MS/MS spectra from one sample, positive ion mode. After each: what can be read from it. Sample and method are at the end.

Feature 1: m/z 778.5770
126.059 10
131.095 5
184.075 100 C5H15NO4P+
186.077 7
186.125 6
204.091 21
205.089 5
215.150 9
264.269 15 C18H34N+
273.196 5
274.097 5
292.100 5 C18H14NO3+
366.148 16 C18H25NO5P+
385.279 13 C25H37O3+
386.283 5
389.308 25 C25H41O3+
390.289 5
392.303 8
512.320 5 C27H47NO6P+
548.537 8
548.571 5
549.547 7 C40H69+
577.528 7
591.537 13 C38H71O4+
599.498 5
633.593 7
634.591 5
637.557 40
638.557 6
758.556 5
774.617 6
775.541 10
775.583 12
776.542 15
776.582 28
778.580 40 precursor
Tentative composition C45H81NO7P+. Likely class: Glycerophospholipids. Retention time: 572 s.

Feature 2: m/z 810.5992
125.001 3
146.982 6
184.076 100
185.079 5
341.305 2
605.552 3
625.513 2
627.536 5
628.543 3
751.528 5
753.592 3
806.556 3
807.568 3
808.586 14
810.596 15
C46H85NO8P+; most likely C46H84NO8P as [M+H]+. No structure assigned. Likely class: Glycerophospholipids. Retention time: 558 s.

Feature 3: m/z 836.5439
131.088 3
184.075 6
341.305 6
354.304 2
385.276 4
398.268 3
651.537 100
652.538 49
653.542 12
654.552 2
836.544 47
phosphatidylserine; PS 40:6; C46H78NO10P; [M+H]+. Retention time: 561 s.

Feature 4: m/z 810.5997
86.098 7
125.002 5 C2H6O4P+
146.984 12 C4H4O4P+
184.075 100 C5H15NO4P+
185.076 5
208.002 2
603.561 2
605.544 3
625.518 2
627.539 12 C41H71O4+
649.517 3
694.515 2
751.524 10
752.532 3
806.570 4
807.587 2
808.588 19
810.600 40 precursor
C46H85NO8P+; most likely C46H84NO8P as [M+H]+. No structure assigned. Likely class: Glycerophospholipids. Retention time: 575 s.

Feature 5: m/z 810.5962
125.000 7 C2H6O4P+
146.985 9 C4H4O4P+
184.075 100 C5H15NO4P+
185.079 6
605.557 3
627.543 10
751.523 8
752.532 4 C42H75NO8P+
806.565 3
807.570 4
808.582 15
810.599 32 precursor
C46H85NO8P+; most likely C46H84NO8P as [M+H]+. No structure assigned. Likely class: Glycerophospholipids. Retention time: 573 s.

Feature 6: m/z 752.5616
81.072 9
86.101 4
93.070 6 C7H9+
107.087 4 C8H11+
117.073 7
119.087 10 C9H11+
131.086 5 C10H11+
135.115 4
146.986 9 C4H4O4P+
161.131 4
171.114 4
184.076 56
203.184 8
269.226 4
280.279 4
294.314 11
307.300 9 C21H39O+
308.306 8
312.326 5
331.276 5
361.276 86 C23H37O3+
362.276 14
367.341 6 C27H43+
389.306 9 C25H41O3+
390.303 5 C24H40NO3+
392.293 45 C20H43NO4P+
393.303 6 C24H41O4+
484.286 9 C25H43NO6P+
570.521 14
571.527 4
611.541 26 C41H71O3+
612.548 12
694.512 21
695.530 10 C40H74NO6P+•
749.471 7
752.559 100 precursor
Composition C43H79NO7P+; not identified further. Likely class: Glycerophospholipids. Retention time: 565 s.

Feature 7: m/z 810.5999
86.096 3
125.002 3
146.983 6
184.075 100 C5H15NO4P+
185.074 5
186.080 3
190.999 2
264.269 4 C18H34N+
341.286 2
551.509 3
605.555 2
625.520 2
627.532 4
628.535 4 C40H70NO4+
694.508 2
751.522 3
806.569 4
807.564 2
808.584 28
810.594 36
C46H85NO8P+; most likely C46H84NO8P as [M+H]+. No structure assigned. Likely class: Glycerophospholipids. Retention time: 563 s.

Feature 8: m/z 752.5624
83.085 5 C6H11+
109.103 7 C8H13+
119.086 7 C9H11+
121.103 15 C9H13+
129.058 5
133.102 7 C10H13+
146.983 25
164.995 5
184.076 91 C5H15NO4P+
189.163 5
203.182 6 C15H23+
269.234 12
294.322 9
307.302 11 C21H39O+
330.285 12
361.208 8
361.276 62 C23H37O3+
362.275 26
389.300 7
390.311 5
392.296 42
393.301 8
484.289 9 C25H43NO6P+
485.302 5
530.539 7
570.479 5
570.527 47 C38H68NO2+
571.527 19
573.480 5
611.541 47 C41H71O3+
612.546 20
694.513 41
695.517 19
749.471 6
749.954 6
752.560 100 precursor
Composition C43H79NO7P+; not identified further. Likely class: Glycerophospholipids. Retention time: 559 s.

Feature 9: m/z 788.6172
125.001 3
184.075 100 C5H15NO4P+
185.078 7
605.554 5 C39H73O4+
786.604 8
788.618 32 precursor
Level 3: PC 36:1 | C44H86NO8P | [M+H]+. Retention time: 545 s.

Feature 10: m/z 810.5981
86.096 2
125.001 4
146.984 5 C4H4O4P+
184.076 100 C5H15NO4P+
185.078 6
605.554 2
627.537 9 C41H71O4+
628.531 3
751.522 7
807.574 4
808.587 23
810.600 25 precursor
C46H85NO8P+; most likely C46H84NO8P as [M+H]+. No structure assigned. Likely class: Glycerophospholipids. Retention time: 566 s.

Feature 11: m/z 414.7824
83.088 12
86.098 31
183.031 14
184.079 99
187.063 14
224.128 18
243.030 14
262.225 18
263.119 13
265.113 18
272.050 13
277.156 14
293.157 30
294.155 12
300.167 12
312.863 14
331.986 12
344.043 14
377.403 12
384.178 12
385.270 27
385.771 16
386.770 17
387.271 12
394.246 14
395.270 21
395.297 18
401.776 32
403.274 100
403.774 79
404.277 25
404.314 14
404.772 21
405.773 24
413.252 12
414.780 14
Not annotated. Retention time: 541 s.

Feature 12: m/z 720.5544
81.037 2
184.074 100 C5H15NO4P+
184.123 2
185.079 5
215.142 2
229.146 2
282.299 2
577.517 4
578.522 3
579.524 3
717.571 2
718.491 3
718.578 17
718.969 2
720.554 22 precursor
Level 3: PC 31:0 | C39H78NO8P | [M+H]+. Retention time: 574 s.

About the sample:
Sample origin: Mus musculus
Mass spectrometer: maXis
Study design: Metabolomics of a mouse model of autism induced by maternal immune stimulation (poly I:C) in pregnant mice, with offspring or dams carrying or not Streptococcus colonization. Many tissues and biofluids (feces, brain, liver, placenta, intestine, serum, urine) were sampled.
Material: brain
Treatment: poly I:C, Streptococcus
Project: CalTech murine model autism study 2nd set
